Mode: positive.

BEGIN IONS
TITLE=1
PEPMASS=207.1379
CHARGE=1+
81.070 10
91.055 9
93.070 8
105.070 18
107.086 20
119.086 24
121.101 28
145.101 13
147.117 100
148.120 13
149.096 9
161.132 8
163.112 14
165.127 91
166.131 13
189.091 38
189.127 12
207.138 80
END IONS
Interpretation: Ion formula C13H19O2+; adduct and structure open. RT 326 s.
Fragment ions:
207.138 C13H19O2+ precursor
189.127 C13H17O+ (H2O lost)
165.127 C11H17O+ (C2H2O lost)
163.112 C11H15O+ (C2H4O lost)
161.132 C12H17+ (CH2O2 lost)
119.086 C9H11+ (C4H8O2 lost)
107.086 C8H11+ (C5H8O2 lost)
105.070 C8H9+ (C5H10O2 lost)
93.070 C7H9+ (C6H10O2 lost)
91.055 C7H7+ (C6H12O2 lost)
81.070 C6H9+ (C7H10O2 lost)

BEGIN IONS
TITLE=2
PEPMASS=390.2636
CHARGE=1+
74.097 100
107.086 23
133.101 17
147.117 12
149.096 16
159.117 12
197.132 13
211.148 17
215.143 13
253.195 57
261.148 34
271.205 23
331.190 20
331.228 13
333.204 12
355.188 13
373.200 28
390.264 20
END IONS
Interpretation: Ion formula C23H36NO4+; adduct and structure open. RT 328 s.
Fragment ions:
390.264 C23H36NO4+ precursor
331.228 C21H31O3+ (C2H5NO lost)
331.190 C20H27O4+ (C3H9N lost)
261.148 C16H21O3+ (C7H15NO lost)
253.195 C19H25+ (C4H11NO4 lost)
215.143 C15H19O+ (C8H17NO3 lost)
211.148 C16H19+ (C7H17NO4 lost)
197.132 C15H17+ (C8H19NO4 lost)
107.086 C8H11+

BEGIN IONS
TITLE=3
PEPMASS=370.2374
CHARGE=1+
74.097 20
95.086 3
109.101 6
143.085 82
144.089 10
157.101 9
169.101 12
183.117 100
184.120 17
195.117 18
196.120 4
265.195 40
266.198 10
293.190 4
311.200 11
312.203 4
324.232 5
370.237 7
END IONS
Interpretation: C23H32NO3+; most likely C23H31NO3 as [M+H]+. No structure assigned. RT 328 s.
Fragment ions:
370.237 C23H32NO3+ precursor
324.232 C22H30NO+ (CH2O2 lost)
265.195 C20H25+ (C3H7NO3 lost)
195.117 C15H15+ (C8H17NO3 lost)
183.117 C14H15+ (C9H17NO3 lost)
169.101 C13H13+
157.101 C12H13+
143.085 C11H11+
109.101 C8H13+
74.097 C4H12N+

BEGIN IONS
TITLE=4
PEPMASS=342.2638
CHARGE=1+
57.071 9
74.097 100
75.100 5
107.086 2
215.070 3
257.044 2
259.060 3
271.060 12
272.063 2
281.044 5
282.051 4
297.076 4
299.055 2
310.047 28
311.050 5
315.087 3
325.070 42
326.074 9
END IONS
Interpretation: Ion formula C19H36NO4+; adduct and structure open. RT 329 s.
Fragment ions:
74.097 C4H12N+
57.071 C4H9+

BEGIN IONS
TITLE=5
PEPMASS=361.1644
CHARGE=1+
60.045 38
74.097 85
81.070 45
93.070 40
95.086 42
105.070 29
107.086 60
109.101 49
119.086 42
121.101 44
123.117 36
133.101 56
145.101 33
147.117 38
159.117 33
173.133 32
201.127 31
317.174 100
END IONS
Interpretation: Ion formula C20H25O6+; adduct and structure open. RT 331 s.
Fragment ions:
317.174 C19H25O4+ (CO2 lost)
201.127 C14H17O+ (C6H8O5 lost)
119.086 C9H11+
109.101 C8H13+
107.086 C8H11+
105.070 C8H9+
95.086 C7H11+
93.070 C7H9+
81.070 C6H9+

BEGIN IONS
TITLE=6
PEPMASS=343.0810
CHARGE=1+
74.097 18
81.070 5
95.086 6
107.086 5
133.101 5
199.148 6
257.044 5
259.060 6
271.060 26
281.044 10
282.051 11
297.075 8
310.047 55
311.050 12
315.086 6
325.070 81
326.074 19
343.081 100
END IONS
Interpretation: C18H15O7+; most likely C18H14O7 as [M+H]+. No structure assigned. RT 331 s.
Fragment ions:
343.081 C18H15O7+ precursor
325.070 C18H13O6+ (H2O lost)
315.086 C17H15O6+ (CO lost)
310.047 C17H10O6+•
297.075 C17H13O5+ (CH2O2 lost)
281.044 C16H9O5+ (C2H6O2 lost)
271.060 C15H11O5+ (C3H4O2 lost)
259.060 C14H11O5+ (C4H4O2 lost)
257.044 C14H9O5+ (C4H6O2 lost)
81.070 C6H9+

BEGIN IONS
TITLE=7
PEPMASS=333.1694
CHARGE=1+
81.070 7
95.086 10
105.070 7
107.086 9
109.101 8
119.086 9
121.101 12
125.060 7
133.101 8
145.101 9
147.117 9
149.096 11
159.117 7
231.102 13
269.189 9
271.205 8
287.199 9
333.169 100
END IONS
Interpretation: Ion formula C19H25O5+; adduct and structure open. RT 331 s.
Fragment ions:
333.169 C19H25O5+ precursor
231.102 C14H15O3+ (C5H10O2 lost)
125.060 C7H9O2+
119.086 C9H11+
109.101 C8H13+
107.086 C8H11+
105.070 C8H9+
95.086 C7H11+
81.070 C6H9+

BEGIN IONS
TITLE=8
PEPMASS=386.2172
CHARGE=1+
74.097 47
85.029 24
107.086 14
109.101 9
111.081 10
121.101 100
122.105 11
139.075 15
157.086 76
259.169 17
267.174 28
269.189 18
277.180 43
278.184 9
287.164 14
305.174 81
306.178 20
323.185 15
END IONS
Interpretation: Ion formula C19H32NO7+; adduct and structure open. RT 335 s.
Fragment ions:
323.185 C18H27O5+ (CH5NO2 lost)
305.174 C18H25O4+ (CH7NO3 lost)
287.164 C18H23O3+ (CH9NO4 lost)
277.180 C17H25O3+ (C2H7NO4 lost)
259.169 C17H23O2+ (C2H9NO5 lost)
157.086 C8H13O3+
139.075 C8H11O2+
111.081 C7H11O+
109.101 C8H13+
107.086 C8H11+
85.029 C4H5O2+

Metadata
Source given for the study: environmental samples
MS platform: Q Exactive HF
Preparation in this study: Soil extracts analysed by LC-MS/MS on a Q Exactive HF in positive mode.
Material: forest soil
Setting: forest
Method: positive mode LC-MS/MS, Q Exactive HF
Study: Tuebingen Forest Soil Meta-Metabolome
